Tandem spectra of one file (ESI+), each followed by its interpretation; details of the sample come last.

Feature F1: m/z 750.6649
88.114 : 3.3; 139.112 : 1.0 = C9H15O+; 265.251 : 1.1 = C18H33O+; 313.274 : 5.0 = C19H37O3+; 339.291 : 6.1 = C21H39O3+; 423.349 : 5.3 = C26H47O4+; 449.362 : 4.4 = C28H49O4+; 451.377 : 22.8 = C28H51O4+; 453.392 : 11.1 = C28H53O4+; 463.375 : 0.8; 477.395 : 10.4 = C30H53O4+; 479.415 : 1.3; 491.410 : 1.5 = C31H55O4+; 507.445 : 1.4; 521.452 : 1.3; 535.461 : 1.0; 549.487 : 3.1 = C35H65O4+; 561.488 : 1.2 = C36H65O4+; 575.504 : 10.5 = C37H67O4+; 577.520 : 22.8 = C37H69O4+; 589.519 : 1.9 = C38H69O4+; 595.531 : 0.9 = C37H71O5+; 603.536 : 15.0 = C39H71O4+; 631.569 : 6.1; 715.648 : 2.2; 733.623 : 0.8; 733.645 : 1.1; 750.661 : 100.0 = C46H88NO6+ (precursor)
Which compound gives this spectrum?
The ion is C46H88NO6+. Estimated probability 1.00. RT 9.4 min.

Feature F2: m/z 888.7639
277.217 : 22.8 = C18H29O2+; 543.441 : 3.4; 573.487 : 7.2 = C37H65O4+; 575.504 : 9.7 = C37H67O4+; 577.519 : 44.6 = C37H69O4+; 589.483 : 55.1 = C37H65O5+; 591.498 : 4.1 = C37H67O5+; 601.520 : 9.2 = C39H69O4+; 603.533 : 2.4; 615.498 : 76.5 = C39H67O5+; 617.510 : 3.3; 853.723 : 2.5; 871.736 : 100.0 = C55H99O7+ (loss of NH3); 888.757 : 60.4 = C55H102NO7+ (precursor)
Identity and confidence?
Formula only (level 4): C55H98O7, [M+NH4]+. RT 9.4 min.

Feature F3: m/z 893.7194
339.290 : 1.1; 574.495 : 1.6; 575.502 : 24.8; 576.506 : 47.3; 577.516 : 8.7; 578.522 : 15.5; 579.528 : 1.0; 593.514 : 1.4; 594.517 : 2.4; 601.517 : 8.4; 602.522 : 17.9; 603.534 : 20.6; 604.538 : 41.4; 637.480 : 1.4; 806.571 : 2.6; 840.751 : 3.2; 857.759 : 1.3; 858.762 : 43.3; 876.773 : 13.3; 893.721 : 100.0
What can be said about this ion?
Best ion formula, uncertain: C55H98NaO7+. RT 9.4 min.

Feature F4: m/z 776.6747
184.074 : 1.7; 339.290 : 9.6 = C21H39O3+; 453.400 : 1.0; 477.393 : 12.2 = C30H53O4+; 479.410 : 7.7 = C30H55O4+; 481.429 : 1.2; 491.412 : 1.8 = C31H55O4+; 503.405 : 3.0; 505.422 : 4.4; 517.428 : 2.4 = C33H57O4+; 519.436 : 1.4; 520.506 : 1.8 = C34H66NO2+; 522.525 : 3.4 = C34H68NO2+; 531.440 : 1.1 = C34H59O4+; 533.450 : 1.6; 545.463 : 1.3; 547.471 : 4.3 = C35H63O4+; 559.477 : 1.1; 561.486 : 5.9 = C36H65O4+; 573.483 : 1.3; 575.503 : 17.5 = C37H67O4+; 589.518 : 1.8 = C38H69O4+; 601.518 : 6.2 = C39H69O4+; 603.534 : 20.3 = C39H71O4+; 629.550 : 1.4 = C41H73O4+; 758.737 : 2.6; 759.648 : 2.0 = C48H87O6+ (loss of NH3); 776.672 : 100.0 = C48H90NO6+ (precursor)
Identity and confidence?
[M+NH4]+ of TG 45:3, C48H86O6 (rule-based lipid annotation). RT 9.4 min.

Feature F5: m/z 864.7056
293.227 : 1.3; 311.237 : 2.9 = C22H31O+; 313.274 : 1.1; 337.274 : 1.6; 339.289 : 1.2; 517.426 : 1.1; 519.440 : 41.5 = C33H59O4+; 543.438 : 2.5 = C35H59O4+; 545.456 : 1.7 = C35H61O4+; 547.465 : 1.3; 551.500 : 1.9; 565.481 : 7.6 = C35H65O5+; 567.439 : 8.6 = C37H59O4+; 569.455 : 1.4; 577.518 : 15.4 = C37H69O4+; 591.497 : 17.3 = C37H67O5+; 593.454 : 2.8 = C39H61O4+; 597.491 : 2.1 = C39H65O4+; 599.503 : 1.6; 603.538 : 1.5; 604.536 : 4.8; 605.541 : 8.1 = C38H71NO4+•; 621.488 : 3.3 = C41H65O4+; 623.502 : 5.8 = C41H67O4+; 625.519 : 1.5; 647.501 : 8.8 = C43H67O4+; 847.683 : 10.7 = C55H91O6+ (loss of NH3); 864.709 : 100.0 = C55H94NO6+ (precursor)
Annotation?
[M+NH4]+ of TG 52:8, C55H90O6 (rule-based lipid annotation). RT 9.5 min.

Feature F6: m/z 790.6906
245.228 : 2.1; 263.238 : 7.0 = C18H31O+; 265.252 : 2.1; 337.274 : 2.1; 339.290 : 3.6; 491.409 : 77.9 = C31H55O4+; 493.424 : 100.0 = C31H57O4+; 517.425 : 12.4 = C33H57O4+; 519.440 : 86.7 = C33H59O4+; 521.456 : 6.1 = C33H61O4+; 545.456 : 16.5 = C35H61O4+; 547.473 : 25.1 = C35H63O4+; 549.486 : 4.5 = C35H65O4+; 573.487 : 80.3 = C37H65O4+; 575.503 : 36.0 = C37H67O4+; 601.518 : 81.9 = C39H69O4+; 603.532 : 5.4 = C39H71O4+; 755.654 : 3.5; 773.666 : 23.4 = C49H89O6+ (loss of NH3); 790.689 : 96.5 = C49H92NO6+ (precursor)
What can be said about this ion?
Level 3: TG 46:3 | C49H88O6 | [M+NH4]+. RT 9.6 min.

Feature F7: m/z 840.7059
203.180 : 2.2 = C15H23+; 257.212 : 2.2 = C15H29O3+; 269.227 : 2.6 = C20H29+; 287.239 : 3.4 = C20H31O+; 337.275 : 4.5 = C21H37O3+; 339.291 : 1.8; 493.423 : 1.4; 517.425 : 1.8 = C33H57O4+; 519.441 : 39.2 = C33H59O4+; 521.456 : 4.3 = C33H61O4+; 541.427 : 5.6 = C35H57O4+; 543.442 : 22.8 = C35H59O4+; 545.457 : 6.8 = C35H61O4+; 547.473 : 4.8 = C35H63O4+; 567.437 : 2.0; 569.458 : 9.9 = C37H61O4+; 571.473 : 2.3 = C37H63O4+; 573.488 : 26.6 = C37H65O4+; 575.503 : 2.0 = C37H67O4+; 595.472 : 3.0 = C39H63O4+; 597.488 : 7.2 = C39H65O4+; 599.503 : 21.7 = C39H67O4+; 601.519 : 8.5 = C39H69O4+; 623.504 : 10.7 = C41H67O4+; 625.520 : 5.6 = C41H69O4+; 805.669 : 3.4 = C53H89O5+ (loss of H2O + NH3); 823.682 : 22.1 = C53H91O6+ (loss of NH3); 840.703 : 100.0 = C53H94NO6+ (precursor)
What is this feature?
Lipid: TG 50:6 (C53H90O6, [M+NH4]+). RT 9.6 min.

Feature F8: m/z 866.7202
259.206 : 1.1 = C18H27O+; 311.259 : 1.3 = C19H35O3+; 313.274 : 0.9 = C19H37O3+; 337.274 : 1.5 = C21H37O3+; 519.441 : 1.7 = C33H59O4+; 520.445 : 2.2; 521.448 : 1.9; 545.456 : 2.1 = C35H61O4+; 549.488 : 1.1 = C35H65O4+; 551.499 : 1.4; 567.444 : 0.9 = C37H59O4+; 569.457 : 11.5 = C37H61O4+; 571.472 : 10.8 = C37H63O4+; 573.488 : 13.4 = C37H65O4+; 575.500 : 1.7; 577.519 : 7.4 = C37H69O4+; 593.511 : 0.8 = C37H69O5+; 595.472 : 10.8 = C39H63O4+; 597.489 : 4.6 = C39H65O4+; 599.502 : 3.1 = C39H67O4+; 605.547 : 1.9; 623.501 : 1.8 = C41H67O4+; 624.507 : 1.8; 625.513 : 2.8; 649.518 : 1.0 = C43H69O4+; 831.696 : 2.1; 849.696 : 14.4 = C55H93O6+ (loss of NH3); 866.713 : 100.0
Which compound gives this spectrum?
triacylglycerol; TG 52:7; C55H92O6; [M+NH4]+. RT 9.6 min.

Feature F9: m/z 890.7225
311.237 : 3.2 = C22H31O+; 337.274 : 2.6 = C21H37O3+; 545.456 : 37.5 = C35H61O4+; 547.471 : 2.5 = C35H63O4+; 569.455 : 3.5 = C37H61O4+; 573.486 : 2.7 = C37H65O4+; 575.503 : 8.0 = C37H67O4+; 577.519 : 13.5 = C37H69O4+; 578.523 : 3.3; 579.526 : 3.6; 589.480 : 2.6 = C37H65O5+; 591.497 : 44.7 = C37H67O5+; 593.454 : 4.7 = C39H61O4+; 593.509 : 2.2; 595.472 : 4.5 = C39H63O4+; 599.503 : 2.2 = C39H67O4+; 603.534 : 20.5 = C39H71O4+; 617.513 : 25.7 = C39H69O5+; 619.476 : 3.1 = C41H63O4+; 619.527 : 2.4 = C39H71O5+; 621.487 : 3.1 = C41H65O4+; 623.504 : 3.0 = C41H67O4+; 645.487 : 4.0 = C43H65O4+; 647.503 : 10.6 = C43H67O4+; 649.517 : 2.0 = C43H69O4+; 855.739 : 4.1; 873.745 : 21.1; 890.730 : 100.0 = C57H96NO6+ (precursor)
Annotation?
Level 3: TG 54:9 | C57H92O6 | [M+NH4]+. RT 9.6 min.

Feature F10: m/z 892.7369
259.205 : 1.1; 261.220 : 2.0; 263.235 : 1.4; 337.273 : 3.2 = C21H37O3+; 339.288 : 2.1 = C21H39O3+; 545.455 : 1.6 = C35H61O4+; 546.459 : 2.2; 547.461 : 2.5; 571.470 : 1.7 = C37H63O4+; 573.485 : 1.4 = C37H65O4+; 575.501 : 6.2 = C37H67O4+; 576.504 : 2.5; 577.517 : 27.4 = C37H69O4+; 579.529 : 1.2; 592.498 : 1.3; 593.509 : 6.2; 595.470 : 25.3 = C39H63O4+; 597.486 : 32.7 = C39H65O4+; 599.502 : 15.1 = C39H67O4+; 601.514 : 3.3; 603.533 : 9.8 = C39H71O4+; 605.544 : 1.8; 618.519 : 1.4; 619.526 : 10.4 = C39H71O5+; 649.516 : 1.2; 857.733 : 5.5; 875.711 : 26.0 = C57H95O6+ (loss of NH3); 892.736 : 100.0 = C57H98NO6+ (precursor)
What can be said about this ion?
Level 3: TG 54:8 | C57H94O6 | [M+NH4]+. RT 9.6 min.

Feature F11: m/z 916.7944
277.216 : 2.4; 293.227 : 4.0 = C22H29+; 311.242 : 9.2; 337.274 : 4.3 = C21H37O3+; 339.288 : 3.7; 491.370 : 2.3; 571.470 : 100.0 = C37H63O4+; 573.485 : 9.8 = C37H65O4+; 577.518 : 24.6 = C37H69O4+; 589.481 : 3.1; 595.472 : 6.3; 597.487 : 5.8; 599.502 : 11.4 = C39H67O4+; 601.517 : 31.5 = C39H69O4+; 603.532 : 25.2 = C39H71O4+; 604.535 : 7.5; 605.544 : 14.8; 615.496 : 13.9 = C39H67O5+; 617.512 : 71.7 = C39H69O5+; 619.464 : 4.1; 619.524 : 19.2; 621.486 : 25.0; 643.528 : 10.7 = C41H71O5+; 645.486 : 23.8; 647.502 : 14.5; 649.515 : 2.4; 881.755 : 17.8 = C57H101O6+ (loss of H2O + NH3); 899.759 : 72.0
What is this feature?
Likely formula C57H102O7 ([M+NH4]+, ion C57H106NO7+). Estimated probability 0.94. RT 9.6 min.

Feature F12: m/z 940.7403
285.243 : 2.4 = C17H33O3+; 293.226 : 1.4; 311.238 : 2.6 = C22H31O+; 339.290 : 1.4; 575.501 : 3.0 = C37H67O4+; 577.518 : 5.4 = C37H69O4+; 595.470 : 48.5 = C39H63O4+; 597.484 : 1.3; 601.517 : 5.4 = C39H69O4+; 603.532 : 7.3 = C39H71O4+; 617.516 : 1.0; 619.529 : 1.2; 621.481 : 1.1; 623.499 : 1.4; 625.514 : 3.5; 627.531 : 1.8; 639.500 : 1.1; 641.512 : 8.9 = C41H69O5+; 643.531 : 1.3; 667.525 : 2.5; 695.499 : 8.4; 905.748 : 3.5; 923.762 : 21.8; 940.740 : 100.0 = C61H98NO6+ (precursor)
Which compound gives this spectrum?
Level 3: TG 58:12 | C61H94O6 | [M+NH4]+. RT 9.6 min.

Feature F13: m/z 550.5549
69.070 : 2.1; 83.086 : 2.9; 97.102 : 3.9; 111.117 : 3.3; 125.133 : 2.2; 135.119 : 2.4; 149.132 : 2.4; 163.147 : 2.1; 165.160 : 2.0; 247.242 : 9.1 = C18H31+; 263.235 : 2.2; 265.252 : 17.0 = C18H33O+; 277.289 : 2.4; 283.262 : 13.8 = C18H35O2+; 515.515 : 4.2; 533.527 : 100.0 = C36H69O2+ (loss of NH3); 550.554 : 93.8 = C36H72NO2+ (precursor)
Identity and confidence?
The ion is C36H72NO2+. Estimated probability 1.00. RT 9.6 min.

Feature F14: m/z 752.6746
265.253 : 0.9; 313.274 : 0.8; 339.292 : 1.6; 369.353 : 0.9; 451.376 : 10.0; 453.394 : 32.3 = C28H53O4+; 465.393 : 4.4 = C29H53O4+; 467.408 : 1.4 = C29H55O4+; 479.411 : 30.2 = C30H55O4+; 481.420 : 1.6; 493.423 : 4.9 = C31H57O4+; 495.440 : 1.1; 507.439 : 2.1 = C32H59O4+; 509.453 : 1.5; 523.462 : 1.1; 523.483 : 0.8; 535.472 : 1.2; 537.486 : 2.3 = C34H65O4+; 549.485 : 1.8; 551.505 : 2.1 = C35H67O4+; 563.503 : 3.6 = C36H67O4+; 577.519 : 27.4 = C37H69O4+; 591.529 : 4.6; 605.556 : 11.9; 717.669 : 3.9; 735.647 : 0.8; 735.676 : 1.2; 752.673 : 100.0 = C46H90NO6+ (precursor)
What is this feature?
Level 3: TG 43:1 | C46H86O6 | [M+NH4]+. RT 9.7 min.

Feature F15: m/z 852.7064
184.073 : 0.8; 269.217 : 0.9; 293.229 : 1.6; 311.239 : 2.3; 313.274 : 1.9 = C19H37O3+; 505.420 : 0.7; 507.439 : 29.4 = C32H59O4+; 531.444 : 0.7; 551.471 : 0.7; 553.417 : 0.6; 563.503 : 1.0; 577.518 : 1.5 = C37H69O4+; 579.439 : 6.6 = C38H59O4+; 591.539 : 0.7; 592.524 : 0.7; 593.461 : 1.3; 601.519 : 1.9 = C39H69O4+; 609.484 : 2.2 = C40H65O4+; 623.501 : 15.9 = C41H67O4+; 624.514 : 0.8; 651.530 : 1.3; 793.612 : 0.9; 801.629 : 1.0; 817.665 : 1.0; 821.658 : 1.0; 834.771 : 1.8; 835.680 : 4.1 = C54H91O6+ (loss of NH3); 852.706 : 100.0 = C54H94NO6+ (precursor)
Annotation?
Level 3: TG 51:7 | C54H90O6 | [M+NH4]+. RT 9.7 min.

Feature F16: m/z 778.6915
221.048 : 2.4; 339.284 : 1.5; 473.330 : 3.6; 477.393 : 2.3 = C30H53O4+; 479.410 : 14.2 = C30H55O4+; 481.424 : 12.0 = C30H57O4+; 491.408 : 2.9 = C31H55O4+; 493.425 : 2.2 = C31H57O4+; 505.425 : 15.4 = C32H57O4+; 507.440 : 3.8 = C32H59O4+; 519.440 : 7.1 = C33H59O4+; 521.458 : 3.4 = C33H61O4+; 522.522 : 12.2 = C34H68NO2+; 533.457 : 3.6 = C34H61O4+; 535.471 : 5.1 = C34H63O4+; 540.533 : 5.1 = C34H70NO3+; 547.472 : 1.9 = C35H63O4+; 549.487 : 9.2 = C35H65O4+; 561.489 : 4.8 = C36H65O4+; 563.504 : 11.3 = C36H67O4+; 575.501 : 7.0 = C37H67O4+; 577.517 : 29.9 = C37H69O4+; 589.518 : 3.3 = C38H69O4+; 603.535 : 5.5 = C39H71O4+; 743.620 : 12.4; 760.751 : 5.1; 761.647 : 2.5; 778.688 : 100.0 = C48H92NO6+ (precursor)
Annotation?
The ion is C48H92NO6+. Estimated probability 1.00. RT 9.7 min.

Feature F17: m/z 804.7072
184.073 : 6.1; 266.286 : 4.2 = C18H36N+; 284.295 : 7.8 = C18H38NO+; 504.514 : 9.1 = C34H66NO+; 505.426 : 38.6 = C32H57O4+; 507.441 : 60.3 = C32H59O4+; 509.457 : 4.8 = C32H61O4+; 519.441 : 22.1 = C33H59O4+; 521.461 : 4.5; 522.525 : 100.0 = C34H68NO2+; 531.440 : 14.6 = C34H59O4+; 533.458 : 30.4 = C34H61O4+; 535.474 : 4.4 = C34H63O4+; 540.535 : 36.8 = C34H70NO3+; 545.455 : 16.1 = C35H61O4+; 547.471 : 17.1 = C35H63O4+; 548.538 : 3.9; 559.472 : 11.7 = C36H63O4+; 561.488 : 29.7 = C36H65O4+; 566.554 : 4.3; 573.489 : 19.8 = C37H65O4+; 575.502 : 38.2 = C37H67O4+; 587.501 : 19.0 = C38H67O4+; 589.518 : 15.5 = C38H69O4+; 601.518 : 23.5 = C39H69O4+; 603.534 : 19.1 = C39H71O4+; 786.771 : 41.0; 787.682 : 12.6 = C50H91O6+ (loss of NH3)
Which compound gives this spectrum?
The ion is C50H94NO6+. Estimated probability 0.98. RT 9.7 min.

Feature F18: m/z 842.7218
163.149 : 1.3; 243.211 : 3.0 = C18H27+; 261.222 : 5.2 = C18H29O+; 263.239 : 2.5; 285.244 : 2.5 = C17H33O3+; 311.259 : 2.1 = C19H35O3+; 337.275 : 7.3 = C21H37O3+; 339.290 : 3.9 = C21H39O3+; 519.441 : 4.1 = C33H59O4+; 521.457 : 3.6 = C33H61O4+; 543.442 : 18.7 = C35H59O4+; 545.456 : 46.6 = C35H61O4+; 547.472 : 49.4 = C35H63O4+; 549.488 : 5.5 = C35H65O4+; 569.456 : 5.8 = C37H61O4+; 571.472 : 24.3 = C37H63O4+; 573.488 : 13.6 = C37H65O4+; 575.504 : 8.4 = C37H67O4+; 597.488 : 30.2 = C39H65O4+; 599.503 : 42.4 = C39H67O4+; 601.518 : 37.5 = C39H69O4+; 603.534 : 4.6 = C39H71O4+; 625.519 : 4.1 = C41H69O4+; 627.536 : 2.8 = C41H71O4+; 807.685 : 5.9 = C53H91O5+ (loss of H2O + NH3); 825.695 : 38.6 = C53H93O6+ (loss of NH3); 840.019 : 1.5; 842.718 : 100.0 = C53H96NO6+ (precursor)
Which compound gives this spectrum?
Lipid: TG 50:5 (C53H92O6, [M+NH4]+). RT 9.7 min.

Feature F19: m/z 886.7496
88.114 : 3.1; 341.305 : 7.6 = C21H41O3+; 565.482 : 7.2 = C35H65O5+; 573.489 : 3.7; 575.503 : 70.1 = C37H67O4+; 577.519 : 43.5 = C37H69O4+; 585.452 : 3.5; 587.464 : 2.5; 599.502 : 3.4; 601.519 : 8.2 = C39H69O4+; 603.535 : 8.7 = C39H71O4+; 613.483 : 4.6 = C39H65O5+; 627.534 : 100.0 = C41H71O4+; 851.711 : 3.2; 869.723 : 22.2 = C55H97O7+ (loss of NH3); 886.749 : 74.2 = C55H100NO7+ (precursor)
What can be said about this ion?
Best ion formula, uncertain: C55H100NO7+. RT 9.7 min.

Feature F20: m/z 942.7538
203.180 : 1.8 = C15H23+; 269.227 : 2.2 = C20H29+; 287.237 : 1.6 = C20H31O+; 293.228 : 1.4; 311.257 : 7.9 = C19H35O3+; 385.273 : 1.6 = C25H37O3+; 577.517 : 2.3 = C37H69O4+; 595.470 : 1.6 = C39H63O4+; 597.487 : 35.0 = C39H65O4+; 599.505 : 2.8 = C39H67O4+; 601.516 : 1.8 = C39H69O4+; 603.534 : 2.7 = C39H71O4+; 605.549 : 1.9 = C39H73O4+; 615.499 : 1.4; 621.488 : 30.5 = C41H65O4+; 623.504 : 4.0 = C41H67O4+; 625.517 : 1.2; 627.535 : 2.5 = C41H71O4+; 629.548 : 1.7 = C41H73O4+; 641.514 : 1.3; 643.529 : 4.7 = C41H71O5+; 645.484 : 2.6; 647.502 : 2.6 = C43H67O4+; 649.516 : 1.8 = C43H69O4+; 671.503 : 9.9 = C45H67O4+; 907.751 : 3.1; 925.749 : 17.9 = C61H99NO5+•; 942.753 : 100.0 = C61H100NO6+ (precursor)
Best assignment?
The ion is C61H100NO6+. Estimated probability 0.99. RT 9.8 min.

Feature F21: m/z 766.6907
265.252 : 2.6; 465.393 : 3.8; 467.409 : 69.5 = C29H55O4+; 493.424 : 100.0 = C31H57O4+; 495.440 : 19.0 = C31H59O4+; 521.456 : 27.8 = C33H61O4+; 523.471 : 4.9 = C33H63O4+; 549.488 : 34.4 = C35H65O4+; 551.501 : 2.7; 577.517 : 95.0 = C37H69O4+; 605.550 : 3.3; 749.665 : 2.4; 766.690 : 76.3 = C47H92NO6+ (precursor)
What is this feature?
[M+NH4]+ of TG 44:1, C47H88O6 (rule-based lipid annotation). RT 9.8 min.

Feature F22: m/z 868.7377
243.211 : 5.0 = C18H27+; 259.205 : 2.3; 261.222 : 7.7 = C18H29O+; 263.237 : 2.8 = C18H31O+; 311.258 : 6.1 = C19H35O3+; 337.274 : 8.0 = C21H37O3+; 339.289 : 2.4; 521.456 : 3.0 = C33H61O4+; 522.460 : 4.9; 523.459 : 5.2; 545.455 : 3.7 = C35H61O4+; 547.471 : 10.7 = C35H63O4+; 569.455 : 14.3 = C37H61O4+; 571.470 : 53.7 = C37H63O4+; 573.485 : 67.4 = C37H65O4+; 575.502 : 21.1 = C37H67O4+; 595.469 : 11.6 = C39H63O4+; 597.485 : 59.5 = C39H65O4+; 599.502 : 19.3 = C39H67O4+; 601.518 : 9.0 = C39H69O4+; 623.502 : 5.3 = C41H67O4+; 624.505 : 2.5; 625.515 : 8.3; 651.533 : 2.4; 833.699 : 8.9 = C55H93O5+ (loss of H2O + NH3); 851.707 : 60.1; 865.949 : 2.3; 868.731 : 100.0 = C55H98NO6+ (precursor)
Identity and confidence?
Level 3: TG 52:6 | C55H94O6 | [M+NH4]+. RT 9.8 min.

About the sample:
Source: Mus musculus
Study design: Mice fed a 5% ethanol diet for 10 days were injected with adenovirus expressing shRNA against Bmal1 or a control shRNA (Lacz) to test how Bmal1 knockdown affects liver metabolism. Liver tissue from each group was pooled. Pooled plasma, lipid standards and pooled experiment samples served as QC and standards.
Method: positive mode
Material: liver tissue (pooled)
Genotype: Bmal1 knockdown (shBmal1 adenovirus)
Treatment: 5% ethanol diet, 10 days
Data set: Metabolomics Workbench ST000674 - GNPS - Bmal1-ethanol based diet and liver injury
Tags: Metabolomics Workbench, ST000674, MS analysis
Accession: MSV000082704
